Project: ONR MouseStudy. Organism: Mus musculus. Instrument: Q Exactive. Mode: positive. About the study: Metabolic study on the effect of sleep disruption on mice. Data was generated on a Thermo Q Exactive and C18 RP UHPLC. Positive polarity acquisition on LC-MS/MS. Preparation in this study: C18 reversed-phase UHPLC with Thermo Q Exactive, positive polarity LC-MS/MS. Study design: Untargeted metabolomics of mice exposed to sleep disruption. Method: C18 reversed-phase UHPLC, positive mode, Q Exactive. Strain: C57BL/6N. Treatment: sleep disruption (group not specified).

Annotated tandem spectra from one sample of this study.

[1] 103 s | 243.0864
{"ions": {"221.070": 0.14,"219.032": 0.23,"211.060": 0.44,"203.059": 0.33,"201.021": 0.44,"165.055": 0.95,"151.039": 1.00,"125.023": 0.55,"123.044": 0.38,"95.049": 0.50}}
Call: Ion C11H15O6+, likely [M+H]+ of C11H14O6; structure open. (p = 0.95).
Peaks:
211.060: C10H11O5+ (CH4O lost)
165.055: C9H9O3+ (C2H6O3 lost)
151.039: C8H7O3+ (C3H8O3 lost)
125.023: C6H5O3+
123.044: C7H7O2+
95.049: C6H7O+
Chance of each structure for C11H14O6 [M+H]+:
Elenolic acid, COC(=O)C1=COC(C)C(C=O)C1CC(=O)O, p=12%
something else, p=88%

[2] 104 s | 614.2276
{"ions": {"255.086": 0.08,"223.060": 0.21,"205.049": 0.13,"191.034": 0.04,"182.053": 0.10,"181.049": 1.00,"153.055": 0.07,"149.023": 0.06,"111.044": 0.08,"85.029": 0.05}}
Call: Ion C24H40NO17+, likely [M+NH4]+ of C24H36O17; structure open. (p = 0.99).
Peaks:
255.086: C12H15O6+
223.060: C11H11O5+
205.049: C11H9O4+
191.034: C10H7O4+
181.049: C9H9O4+
153.055: C8H9O3+
149.023: C8H5O3+
111.044: C6H7O2+
85.029: C4H5O2+

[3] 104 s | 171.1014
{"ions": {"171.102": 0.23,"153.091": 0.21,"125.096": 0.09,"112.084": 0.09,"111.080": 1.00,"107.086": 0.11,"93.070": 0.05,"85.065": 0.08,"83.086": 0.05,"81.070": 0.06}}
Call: Level 3: related to the [M+H]+ ion of 6-[(2Z)-pent-2-en-1-yl]oxan-2-one, CCC=CCC1CCCC(=O)O1, with +O -CH2 (+1.9793 Da). 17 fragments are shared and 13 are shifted. That gives C9H14O3 ([M+H]+). The scaffold is a hypothesis.
Peaks:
171.102: C9H15O3+ (precursor)
153.091: C9H13O2+ (H2O lost)
125.096: C8H13O+ (CH2O2 lost)
111.080: C7H11O+ (C2H4O2 lost)
107.086: C8H11+ (CH2O2 + H2O lost)
93.070: C7H9+ (C2H6O3 lost)
85.065: C5H9O+ (C4H6O2 lost)
83.086: C6H11+ (C3H4O3 lost)
81.070: C6H9+ (C3H6O3 lost)

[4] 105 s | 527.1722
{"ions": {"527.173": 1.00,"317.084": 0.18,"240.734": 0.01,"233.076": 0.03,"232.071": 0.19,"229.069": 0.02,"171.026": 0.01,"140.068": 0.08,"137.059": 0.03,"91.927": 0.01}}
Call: Ion C22H32NaO13+, likely [M+Na]+ of C22H32O13; structure open. Class: Organooxygen compounds. (p = 0.94).
Peaks:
527.173: C22H32NaO13+ (precursor)
317.084: C11H18NaO9+
232.071: C11H13NaO4+•
229.069: C8H14NaO6+
171.026: C5H8NaO5+
Chance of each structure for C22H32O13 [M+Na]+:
COc1cc(C=CCO)cc(OC)c1OC1OC(CO)C(O)C(O)C1OC1OCC(O)(CO)C1O, p=18%
Tinosinen, COc1cc(C=CCO)cc(OC)c1OC1OC(CO)C(O)C(OC2OCC(O)(CO)C2O)C1O, p=16%
COc1cc(C=CCO)cc(OC)c1OC1OC(CO)C(O)C(OC2OCC(O)(OC)C2O)C1O, p=4%
something else, p=62%

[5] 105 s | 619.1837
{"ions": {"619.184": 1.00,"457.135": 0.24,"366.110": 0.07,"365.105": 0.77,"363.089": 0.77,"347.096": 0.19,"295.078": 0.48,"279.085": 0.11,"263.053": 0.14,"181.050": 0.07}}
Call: Ion C24H36NaO17+, likely [M+Na]+ of C24H36O17; structure open. Class: Prenol lipids. (p = 0.98).
Peaks:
619.184: C24H36NaO17+ (precursor)
457.135: C20H25O12+
365.105: C12H22NaO11+
363.089: C12H20NaO11+
295.078: C12H16NaO7+
263.053: C11H12NaO6+
181.050: C9H9O4+
Chance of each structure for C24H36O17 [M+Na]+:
COC(=O)CC1C(C(=O)OC)=COC(OC2OC(COC3OC(CO)C(O)C(O)C3O)C(O)C(O)C2O)C1=CCO (in silico), p=13%
something else, p=87%

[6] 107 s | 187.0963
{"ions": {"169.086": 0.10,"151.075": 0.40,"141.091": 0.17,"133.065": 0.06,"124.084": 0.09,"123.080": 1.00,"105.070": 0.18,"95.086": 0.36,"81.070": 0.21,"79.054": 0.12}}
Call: Ion formula C9H15O4+; adduct and structure open. (p = 1.00).
Peaks:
169.086: C9H13O3+ (H2O lost)
151.075: C9H11O2+ (2 H2O lost)
141.091: C8H13O2+ (CH2O2 lost)
133.065: C9H9O+ (3 H2O lost)
123.080: C8H11O+ (CH2O2 + H2O lost)
105.070: C8H9+ (CH6O4 lost)
95.086: C7H11+ (C2H4O4 lost)
81.070: C6H9+
79.054: C6H7+

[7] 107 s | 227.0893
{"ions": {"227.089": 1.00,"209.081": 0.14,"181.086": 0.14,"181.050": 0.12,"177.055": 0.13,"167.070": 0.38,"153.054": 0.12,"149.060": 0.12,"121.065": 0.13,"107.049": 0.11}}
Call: Ion C9H16NaO5+, likely [M+Na]+ of C9H16O5; structure open. Another ion of the same compound would help confirm this. (p = 0.92).
Peaks:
227.089: C9H16NaO5+ (precursor)
167.070: C9H11O3+ (H5NaO2 lost)
153.054: C8H9O3+ (CH7NaO2 lost)
149.060: C9H9O2+ (H7NaO3 lost)
121.065: C8H9O+
107.049: C7H7O+

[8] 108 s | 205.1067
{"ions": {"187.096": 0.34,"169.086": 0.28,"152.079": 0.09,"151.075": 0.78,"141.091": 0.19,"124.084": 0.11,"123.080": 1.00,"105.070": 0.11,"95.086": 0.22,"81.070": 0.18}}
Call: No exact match. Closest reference: Hydroxysebacic acid, O=C(O)CCCCCCC(O)CC(=O)O ([M+H]+ 219.1227), shifted by -14.0157 (-CH2). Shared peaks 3, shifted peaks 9. Ion C9H17O5+, neutral C9H16O5. The formula is firmer than the structure.
Peaks:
187.096: C9H15O4+ (H2O lost)
169.086: C9H13O3+ (2 H2O lost)
151.075: C9H11O2+ (3 H2O lost)
141.091: C8H13O2+ (CH2O2 + H2O lost)
123.080: C8H11O+ (CH6O4 lost)
105.070: C8H9+
95.086: C7H11+
81.070: C6H9+

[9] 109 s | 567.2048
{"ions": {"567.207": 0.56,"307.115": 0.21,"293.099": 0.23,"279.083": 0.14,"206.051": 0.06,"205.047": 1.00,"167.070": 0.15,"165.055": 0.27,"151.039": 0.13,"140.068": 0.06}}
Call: Ion C25H36NaO13+, likely [M+Na]+ of C25H36O13; structure open. (p = 0.90).
Peaks:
567.207: C25H36NaO13+ (precursor)
307.115: C14H20NaO6+
293.099: C13H18NaO6+
279.083: C12H16NaO6+
205.047: C9H10NaO4+
167.070: C9H11O3+
165.055: C9H9O3+
151.039: C8H7O3+

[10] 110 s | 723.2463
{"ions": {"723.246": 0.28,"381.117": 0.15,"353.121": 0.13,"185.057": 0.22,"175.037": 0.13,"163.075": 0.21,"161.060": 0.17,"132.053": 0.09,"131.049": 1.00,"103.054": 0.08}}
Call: Ion C32H44NaO17+, likely [M+Na]+ of C32H44O17; structure open. (p = 0.97).
Peaks:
723.246: C32H44NaO17+ (precursor)
353.121: C15H22NaO8+
185.057: C10H10NaO2+
175.037: C8H8NaO3+
163.075: C10H11O2+
161.060: C10H9O2+
131.049: C9H7O+
103.054: C8H7+

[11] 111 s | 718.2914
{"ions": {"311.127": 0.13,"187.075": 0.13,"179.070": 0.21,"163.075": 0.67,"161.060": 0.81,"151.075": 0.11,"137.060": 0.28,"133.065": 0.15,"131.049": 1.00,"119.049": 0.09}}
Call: Ion C32H48NO17+, likely [M+NH4]+ of C32H44O17; structure open. (p = 0.99).
Peaks:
311.127: C19H19O4+
187.075: C12H11O2+
179.070: C10H11O3+
163.075: C10H11O2+
161.060: C10H9O2+
151.075: C9H11O2+
133.065: C9H9O+
131.049: C9H7O+
119.049: C8H7O+
Chance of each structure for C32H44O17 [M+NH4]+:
COc1cc(C=CCOC2OC(CO)C(O)C(O)C2O)ccc1OC(CO)C(O)c1ccc(OC2OC(CO)C(O)C(O)C2O)c(OC)c1, p=14%
COc1cc(C=CCO)ccc1OC(CO)C(OC1OC(CO)C(O)C(O)C1O)c1ccc(OC2OC(CO)C(O)C(O)C2O)c(OC)c1 (in silico), p=3%
something else, p=83%

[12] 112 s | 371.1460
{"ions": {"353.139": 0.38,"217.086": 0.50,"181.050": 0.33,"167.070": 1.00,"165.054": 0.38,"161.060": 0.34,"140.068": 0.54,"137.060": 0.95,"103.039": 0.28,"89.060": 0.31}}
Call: Ion formula C21H23O6+; adduct and structure open. (p = 1.00).
Peaks:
353.139: C21H21O5+ (H2O lost)
217.086: C13H13O3+
181.050: C9H9O4+
167.070: C9H11O3+
165.054: C9H9O3+
161.060: C10H9O2+
103.039: C4H7O3+
Chance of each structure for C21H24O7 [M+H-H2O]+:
Medioresil, COc1cc(C2OCC3C(c4cc(OC)c(O)c(OC)c4)OCC23)ccc1O, p=17%
something else, p=83%

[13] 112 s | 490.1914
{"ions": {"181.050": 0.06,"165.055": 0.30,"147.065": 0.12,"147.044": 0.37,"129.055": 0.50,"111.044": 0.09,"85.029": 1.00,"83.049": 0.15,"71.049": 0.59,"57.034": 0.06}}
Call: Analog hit: Glucopyranoside, 4-ethenylphenyl 6-O-(6-deoxy-alpha-L-mannopyranosyl)- | C=Cc1ccc(OC2OC(COC3OC(C)C(O)C(O)C3O)C(O)C(O)C2O)cc1 | [M+NH4]+ | delta +43.9898 | +CO2. 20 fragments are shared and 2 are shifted. Formula C21H28O12, [M+NH4]+. Probably a carboxyl group added; the site is not known. The formula is firmer than the structure.
Peaks:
181.050: C9H9O4+
165.055: C9H9O3+
147.065: C6H11O4+
129.055: C6H9O3+
111.044: C6H7O2+
85.029: C4H5O2+
83.049: C5H7O+
71.049: C4H7O+
57.034: C3H5O+

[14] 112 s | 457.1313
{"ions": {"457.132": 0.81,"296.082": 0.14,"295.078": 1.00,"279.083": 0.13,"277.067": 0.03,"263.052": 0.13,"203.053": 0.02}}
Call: Ion C18H26NaO12+, likely [M+Na]+ of C18H26O12; structure open. Class: Prenol lipids. (p = 0.99).
Peaks:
457.132: C18H26NaO12+ (precursor)
295.078: C12H16NaO7+
279.083: C12H16NaO6+
263.052: C11H12NaO6+
Chance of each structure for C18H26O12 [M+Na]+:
COC(=O)CC1C(C(=O)OC)=COC(OC2OC(CO)C(O)C(O)C2O)C1=CCO, p=40%
something else, p=60%

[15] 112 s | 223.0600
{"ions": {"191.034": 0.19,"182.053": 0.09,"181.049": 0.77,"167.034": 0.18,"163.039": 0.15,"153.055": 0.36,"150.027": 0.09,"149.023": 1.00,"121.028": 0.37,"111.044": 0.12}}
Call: Ion formula C11H11O5+; adduct and structure open. (p = 1.00).
Peaks:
191.034: C10H7O4+ (CH4O lost)
181.049: C9H9O4+ (C2H2O lost)
167.034: C8H7O4+ (C3H4O lost)
163.039: C9H7O3+ (C2H4O2 lost)
153.055: C8H9O3+ (C3H2O2 lost)
149.023: C8H5O3+ (C3H6O2 lost)
121.028: C7H5O2+
111.044: C6H7O2+

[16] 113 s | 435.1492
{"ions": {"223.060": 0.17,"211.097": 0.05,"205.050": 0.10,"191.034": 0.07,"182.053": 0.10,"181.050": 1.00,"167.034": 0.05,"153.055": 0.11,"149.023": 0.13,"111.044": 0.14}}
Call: Ion C18H27O12+, likely [M+H]+ of C18H26O12; structure open. Class: Prenol lipids. (p = 0.99).
Peaks:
223.060: C11H11O5+
211.097: C11H15O4+
205.050: C11H9O4+
191.034: C10H7O4+
181.050: C9H9O4+
167.034: C8H7O4+
153.055: C8H9O3+
149.023: C8H5O3+
111.044: C6H7O2+
Chance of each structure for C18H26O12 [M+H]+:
COC(=O)CC1C(C(=O)OC)=COC(OC2OC(CO)C(O)C(O)C2O)C1=CCO, p=24%
something else, p=76%

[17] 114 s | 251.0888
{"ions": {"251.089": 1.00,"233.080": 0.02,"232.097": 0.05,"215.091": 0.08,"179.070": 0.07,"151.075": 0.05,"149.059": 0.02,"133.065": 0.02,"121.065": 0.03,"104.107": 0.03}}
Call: Ion C11H16NaO5+, likely [M+Na]+ of C11H16O5; structure open. (p = 0.93).
Peaks:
251.089: C11H16NaO5+ (precursor)
233.080: C11H14NaO4+ (H2O lost)
215.091: C10H15O5+ (CHNa lost)
179.070: C10H11O3+ (CH5NaO2 lost)
151.075: C9H11O2+
149.059: C9H9O2+
133.065: C9H9O+
121.065: C8H9O+

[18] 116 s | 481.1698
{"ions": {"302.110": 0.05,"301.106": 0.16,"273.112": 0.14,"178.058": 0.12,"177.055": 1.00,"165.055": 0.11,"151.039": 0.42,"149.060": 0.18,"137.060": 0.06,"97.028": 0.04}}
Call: Ion C23H29O11+, likely [M+H]+ of C23H28O11; structure open. (p = 0.97).
Peaks:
301.106: C17H17O5+
273.112: C16H17O4+
177.055: C10H9O3+
165.055: C9H9O3+
151.039: C8H7O3+
149.060: C9H9O2+
97.028: C5H5O2+

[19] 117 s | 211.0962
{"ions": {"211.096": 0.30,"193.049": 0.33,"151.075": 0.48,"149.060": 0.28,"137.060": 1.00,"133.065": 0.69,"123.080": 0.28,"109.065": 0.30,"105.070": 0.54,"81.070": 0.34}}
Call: Ion formula C11H15O4+; adduct and structure open. May be an in-source fragment. (p = 1.00).
Peaks:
211.096: C11H15O4+ (precursor)
151.075: C9H11O2+ (C2H4O2 lost)
149.060: C9H9O2+ (C2H6O2 lost)
133.065: C9H9O+ (C2H6O3 lost)
123.080: C8H11O+ (C3H4O3 lost)
109.065: C7H9O+
105.070: C8H9+
81.070: C6H9+

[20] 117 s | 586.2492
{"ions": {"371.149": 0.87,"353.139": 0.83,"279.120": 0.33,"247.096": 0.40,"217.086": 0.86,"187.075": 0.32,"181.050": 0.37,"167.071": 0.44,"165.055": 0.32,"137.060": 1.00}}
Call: Ion C27H40NO13+, likely [M+NH4]+ of C27H36O13; structure open. Class: Lignan glycosides. (p = 0.95).
Peaks:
247.096: C14H15O4+
217.086: C13H13O3+
187.075: C12H11O2+
181.050: C9H9O4+
167.071: C9H11O3+
165.055: C9H9O3+

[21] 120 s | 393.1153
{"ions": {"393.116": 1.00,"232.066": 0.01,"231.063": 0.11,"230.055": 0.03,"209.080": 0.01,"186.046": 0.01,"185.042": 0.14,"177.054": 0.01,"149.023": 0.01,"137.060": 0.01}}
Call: Ion C17H22NaO9+, likely [M+Na]+ of C17H22O9; structure open. Class: Organooxygen compounds. (p = 0.99).
Peaks:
393.116: C17H22NaO9+ (precursor)
231.063: C11H12NaO4+
230.055: C11H11NaO4+•
209.080: C11H13O4+
185.042: C6H10NaO5+
177.054: C10H9O3+
149.023: C8H5O3+

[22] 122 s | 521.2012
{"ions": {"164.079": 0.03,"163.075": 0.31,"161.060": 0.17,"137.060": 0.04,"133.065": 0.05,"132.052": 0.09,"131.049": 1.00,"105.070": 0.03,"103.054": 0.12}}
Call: Ion formula C26H33O11+; adduct and structure open. (p = 1.00).
Peaks:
163.075: C10H11O2+
161.060: C10H9O2+
133.065: C9H9O+
131.049: C9H7O+
103.054: C8H7+

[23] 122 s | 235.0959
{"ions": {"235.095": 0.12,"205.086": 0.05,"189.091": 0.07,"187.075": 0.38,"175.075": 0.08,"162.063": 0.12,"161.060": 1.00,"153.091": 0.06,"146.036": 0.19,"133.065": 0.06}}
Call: Ion formula C13H15O4+; adduct and structure open. (p = 1.00).
Peaks:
235.095: C13H15O4+ (precursor)
205.086: C12H13O3+ (CH2O lost)
189.091: C12H13O2+ (CH2O2 lost)
187.075: C12H11O2+ (CH4O2 lost)
175.075: C11H11O2+ (C2H4O2 lost)
161.060: C10H9O2+ (C3H6O2 lost)
153.091: C9H13O2+ (C4H2O2 lost)
146.036: C9H6O2+•
133.065: C9H9O+

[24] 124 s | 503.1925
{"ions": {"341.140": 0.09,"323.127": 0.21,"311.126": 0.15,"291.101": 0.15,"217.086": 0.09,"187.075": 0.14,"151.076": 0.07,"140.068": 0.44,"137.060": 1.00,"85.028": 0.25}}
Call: Ion formula C26H31O10+; adduct and structure open. (p = 0.99).
Peaks:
341.140: C20H21O5+
323.127: C20H19O4+
311.126: C19H19O4+
291.101: C19H15O3+
217.086: C13H13O3+
187.075: C12H11O2+
151.076: C9H11O2+
85.028: C4H5O2+

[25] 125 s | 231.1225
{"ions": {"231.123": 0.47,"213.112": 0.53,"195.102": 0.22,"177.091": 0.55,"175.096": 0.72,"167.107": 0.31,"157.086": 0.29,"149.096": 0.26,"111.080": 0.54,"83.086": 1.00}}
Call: Ion C11H19O5+, likely [M+H]+ of C11H18O5; structure open. (p = 0.87).
Peaks:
231.123: C11H19O5+ (precursor)
213.112: C11H17O4+ (H2O lost)
195.102: C11H15O3+ (2 H2O lost)
177.091: C11H13O2+ (3 H2O lost)
175.096: C8H15O4+ (C3H4O lost)
167.107: C10H15O2+ (CH2O2 + H2O lost)
157.086: C8H13O3+ (C3H6O2 lost)
149.096: C10H13O+ (CH6O4 lost)
111.080: C7H11O+
83.086: C6H11+
Chance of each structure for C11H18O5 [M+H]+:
8-(oxiran-2-ylmethoxy)-8-oxooctanoic acid, O=C(O)CCCCCCC(=O)OCC1CO1, p=28%
something else, p=72%

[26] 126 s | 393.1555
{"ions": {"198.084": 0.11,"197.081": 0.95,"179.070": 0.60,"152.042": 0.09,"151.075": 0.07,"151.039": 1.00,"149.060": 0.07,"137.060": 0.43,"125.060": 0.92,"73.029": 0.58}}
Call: Ion formula C20H25O8+; adduct and structure open. Class: Organooxygen compounds. (p = 1.00).
Peaks:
197.081: C10H13O4+
179.070: C10H11O3+
151.075: C9H11O2+
151.039: C8H7O3+
149.060: C9H9O2+
125.060: C7H9O2+
73.029: C3H5O2+

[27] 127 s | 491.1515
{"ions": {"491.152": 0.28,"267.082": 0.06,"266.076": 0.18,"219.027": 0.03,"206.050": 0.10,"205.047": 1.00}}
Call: Ion C22H28NaO11+, likely [M+Na]+ of C22H28O11; structure open. (p = 0.96).
Peaks:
491.152: C22H28NaO11+ (precursor)
266.076: C11H15NaO6+•
205.047: C9H10NaO4+
Chance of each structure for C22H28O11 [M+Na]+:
COc1cc(C(=O)C(CO)Oc2c(OC)cc(C(O)C(O)CO)cc2OC)cc(OC)c1O (in silico), p=19%
something else, p=81%

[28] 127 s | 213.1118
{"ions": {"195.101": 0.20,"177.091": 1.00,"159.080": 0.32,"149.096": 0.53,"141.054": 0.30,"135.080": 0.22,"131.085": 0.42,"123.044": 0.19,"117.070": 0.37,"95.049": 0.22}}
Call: Ion formula C11H17O4+; adduct and structure open. (p = 1.00) Possibly an in-source product of 25.
Peaks:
195.101: C11H15O3+ (H2O lost)
177.091: C11H13O2+ (2 H2O lost)
159.080: C11H11O+ (3 H2O lost)
149.096: C10H13O+ (CH2O2 + H2O lost)
141.054: C7H9O3+ (C4H8O lost)
135.080: C9H11O+ (C2H6O3 lost)
131.085: C10H11+ (CH6O4 lost)
123.044: C7H7O2+ (C4H10O2 lost)
117.070: C9H9+ (C2H8O4 lost)
95.049: C6H7O+

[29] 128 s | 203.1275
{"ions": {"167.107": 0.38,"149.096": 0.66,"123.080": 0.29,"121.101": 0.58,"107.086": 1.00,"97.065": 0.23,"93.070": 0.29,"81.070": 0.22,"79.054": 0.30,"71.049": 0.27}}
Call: Ion C10H19O4+, likely [M+H]+ of C10H18O4; structure open. (p = 0.95).
Peaks:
167.107: C10H15O2+ (2 H2O lost)
149.096: C10H13O+ (3 H2O lost)
123.080: C8H11O+ (C2H8O3 lost)
121.101: C9H13+ (CH6O4 lost)
107.086: C8H11+ (C2H8O4 lost)
97.065: C6H9O+
93.070: C7H9+
81.070: C6H9+
79.054: C6H7+
71.049: C4H7O+

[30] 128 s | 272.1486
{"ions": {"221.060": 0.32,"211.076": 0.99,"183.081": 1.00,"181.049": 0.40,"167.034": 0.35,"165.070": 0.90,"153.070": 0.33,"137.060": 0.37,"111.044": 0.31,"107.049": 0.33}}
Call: Ion formula C13H22NO5+; adduct and structure open. Another ion of the same compound would help confirm this. (p = 0.92).
Peaks:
183.081: C13H11O+ (H11NO4 lost)
153.070: C12H9+
111.044: C6H7O2+
107.049: C7H7O+
